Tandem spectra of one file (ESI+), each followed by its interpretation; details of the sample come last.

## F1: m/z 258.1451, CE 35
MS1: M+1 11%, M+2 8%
VS (over 50%): 258.145 [precursor],241.119 [C11H17N2O4+],223.108 [C11H15N2O3+],84.081 [C5H10N+]. S (20 to 50%): 195.113 [C10H15N2O2+],129.103 [C6H13N2O+]. M (5 to 20%): 240.134,212.095,167.118 [C9H15N2O+],167.046,139.050 [C6H7N2O2+],112.076 [C6H10NO+],84.045 [C4H6NO+],70.066 [C4H8N+].
ID: The ion is C11H20N3O4+. Class: Carboxylic acids and derivatives. Confidence 0.99. tR 638 s.

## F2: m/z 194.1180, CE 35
VS (over 50%): 123.011,72.082 [C4H10N+]. S (20 to 50%): 194.118 [precursor],165.101,135.044 [C8H7O2+],70.066 [C4H8N+]. M (5 to 20%): 163.039,147.081 [C10H11O+],71.074. W (up to 5%): 148.039,141.022,112.087,59.050 [C3H7O+],58.066.
ID: The ion is C11H16NO2+. Confidence 0.99. tR 634 s.
Ranked candidates for C11H15NO2 [M+H]+: 3,4-Methylenedioxy-N-methylamphetamine (MDMA), CNC(C)Cc1ccc2c(c1)OCO2 0.27 | 1,3-Benzodioxolylbutanamine, CCC(N)Cc1ccc2c(c1)OCO2 0.06 | something else 0.67

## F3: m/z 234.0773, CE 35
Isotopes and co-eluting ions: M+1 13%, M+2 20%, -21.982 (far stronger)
VS (over 50%): 234.078 [precursor],189.033,148.061 [C5H10NO4+],146.027 [C5H8NO2S+],144.993 [C3H6NaO3S+],132.012 [C4H6NO2S+],70.066 [C4H8N+],60.045 [C2H6NO+]. S (20 to 50%): 217.082,192.033,130.050 [C5H8NO3+],115.087,102.055 [C4H8NO2+],76.040 [C2H6NO2+].
ID: The ion is C7H17NNaO4S+. This ion alone may not settle the call. Confidence 0.98. tR 630 s.

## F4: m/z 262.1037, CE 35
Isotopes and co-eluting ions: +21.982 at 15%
VS (over 50%): 202.978,185.056 [C7H9N2O4+],136.040 [C7H6NO2+],129.103 [C6H13N2O+],84.081 [C5H10N+]. S (20 to 50%): 228.051,218.150,203.066 [C7H11N2O5+],182.045 [C8H8NO4+],133.061 [C4H9N2O3+],130.086 [C6H12NO2+],130.050 [C5H8NO3+],84.045 [C4H6NO+],70.066 [C4H8N+].
ID: Likely formula C9H15N3O6 ([M+H]+, ion C9H16N3O6+). Class: Carboxylic acids and derivatives. Confidence 0.98. tR 633 s.
Ranked candidates for C9H15N3O6 [M+H]+: aspartylglutamine, NC(=O)CCC(NC(=O)C(N)CC(=O)O)C(=O)O 0.11 | Asn-Glu, NC(=O)CC(N)C(=O)NC(CCC(=O)O)C(=O)O 0.06 | glu-asn, NC(=O)CC(NC(=O)C(N)CCC(=O)O)C(=O)O 0.04 | something else 0.79

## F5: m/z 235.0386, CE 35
VS (over 50%): 189.033 [C6H9N2O3S+],148.061 [C5H10NO4+],132.012 [C4H6NO2S+],60.045 [C2H6NO+]. S (20 to 50%): 217.082,144.993,143.028 [C5H7N2OS+],130.050 [C5H8NO3+],106.050 [C3H8NO3+],102.056 [C4H8NO2+],86.007 [C3H4NS+],84.045 [C4H6NO+]. M (5 to 20%): 76.040 [C2H6NO2+],70.066 [C4H8N+].
ID: Likely formula C7H10N2O5S ([M+H]+, ion C7H11N2O5S+). Class: Carboxylic acids and derivatives. Confidence 0.99. tR 639 s.
Ranked candidates for C7H10N2O5S [M+H]+: O=C(O)CNC(=O)C1CSC(C(=O)O)N1 (in silico) 0.13 | O=C1NC(C(=O)NC(CO)C(=O)O)CS1 0.04 | something else 0.83

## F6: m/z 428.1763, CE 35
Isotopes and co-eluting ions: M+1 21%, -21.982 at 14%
VS (over 50%): 248.113 [C10H18NO6+]. S (20 to 50%): 410.167 [C16H28NO11+],230.103 [C10H16NO5+],136.062. M (5 to 20%): 304.876,194.082 [C10H12NO3+],182.081 [C9H12NO3+],129.103,116.071 [C5H10NO2+],98.061 [C5H8NO+],86.061 [C4H8NO+],85.029 [C4H5O2+],84.081 [C5H10N+],70.066 [C4H8N+].
ID: Likely formula C16H29NO12 ([M+H]+, ion C16H30NO12+). Confidence 0.97. tR 639 s.

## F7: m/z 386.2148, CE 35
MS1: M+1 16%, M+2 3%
VS (over 50%): 386.215 [precursor]. S (20 to 50%): 127.087 [C6H11N2O+],70.066 [C4H8N+]. M (5 to 20%): 369.188,329.194 [C13H25N6O4+],312.167 [C13H22N5O4+],311.183 [C13H23N6O3+],294.156,272.136 [C10H18N5O4+],237.135 [C11H17N4O2+],215.114 [C8H15N4O3+],173.092 [C7H13N2O3+],155.082 [C7H11N2O2+],152.082 [C7H10N3O+].
ID: Likely formula C15H27N7O5 ([M+H]+, ion C15H28N7O5+). Class: Polypeptides. Confidence 0.98. tR 643 s.

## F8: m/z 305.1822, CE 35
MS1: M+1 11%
VS (over 50%): 129.103 [C6H13N2O+],84.081 [C5H10N+]. S (20 to 50%): 305.182 [precursor]. M (5 to 20%): 288.156 [C12H22N3O5+],287.171,186.124,169.097,159.077,101.108 [C5H13N2+]. W (up to 5%): 204.135,141.103.
ID: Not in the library, but it fragments like Lysyl-serine (NCCCCC(N)C(=O)NC(CO)C(=O)O) offset by +71.0371 = +C3H5NO. That gives C12H24N4O5 ([M+H]+). The formula is firmer than the structure. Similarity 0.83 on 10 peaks. tR 632 s.

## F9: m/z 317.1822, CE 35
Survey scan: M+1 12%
VS (over 50%): 155.082 [C7H11N2O2+],127.087 [C6H11N2O+]. S (20 to 50%): 317.182 [precursor],70.066 [C4H8N+]. M (5 to 20%): 299.172 [C13H23N4O4+],260.161 [C11H22N3O4+],242.150,163.108 [C6H15N2O3+],145.097,128.071 [C6H10NO2+],100.076,86.061,84.082. W (up to 5%): 129.102.
ID: Level 3: related to the [M+H]+ ion of H-Gly-Pro-Gly-NH2, NCC(=O)N1CCCC1C(=O)NCC(N)=O, with +C4H8O2 (+88.0524 Da). So [M+H]+ of C13H24N4O5. The link is tentative. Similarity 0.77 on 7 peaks. tR 635 s.

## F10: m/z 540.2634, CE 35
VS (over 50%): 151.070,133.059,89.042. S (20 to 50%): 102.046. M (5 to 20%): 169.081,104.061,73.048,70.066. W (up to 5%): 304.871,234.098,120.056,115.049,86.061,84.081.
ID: Unassigned. tR 640 s.

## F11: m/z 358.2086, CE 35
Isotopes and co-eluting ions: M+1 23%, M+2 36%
VS (over 50%): 127.087 [C6H11N2O+],70.066 [C4H8N+]. S (20 to 50%): 358.209 [precursor],199.108 [C9H15N2O3+],155.082 [C7H11N2O2+],129.103 [C6H13N2O+]. M (5 to 20%): 265.167 [C13H21N4O2+],227.103 [C10H15N2O4+],227.067 [C9H11N2O5+],226.155 [C11H20N3O2+],204.135 [C8H18N3O3+],187.108 [C8H15N2O3+],166.069,84.081 [C5H10N+].
ID: Likely formula C15H27N5O5 ([M+H]+, ion C15H28N5O5+). Class: Polypeptides. Confidence 0.93. tR 630 s.

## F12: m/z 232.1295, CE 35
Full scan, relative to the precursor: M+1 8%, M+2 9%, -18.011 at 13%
VS (over 50%): 198.077,147.077 [C5H11N2O3+],130.050 [C5H8NO3+],84.081 [C5H10N+]. S (20 to 50%): 215.103 [C9H15N2O4+],129.103 [C6H13N2O+],101.072 [C4H9N2O+],86.061 [C4H8NO+],84.045 [C4H6NO+],70.066 [C4H8N+]. M (5 to 20%): 215.139,215.114,197.092 [C9H13N2O3+],74.061 [C3H8NO+].
ID: Likely formula C9H17N3O4 ([M+H]+, ion C9H18N3O4+). Class: Carboxylic acids and derivatives. Confidence 0.96. tR 632 s.

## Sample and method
Species: Bacteroides thetaiotaomicron
Instrument: Thermo Q-Exactive HF
Strain: ATCC 29148
Material: microbial cells
Treatment: 13C-labelled inulin tracer
Time: 24 h
Method: HILIC-HRMS
Data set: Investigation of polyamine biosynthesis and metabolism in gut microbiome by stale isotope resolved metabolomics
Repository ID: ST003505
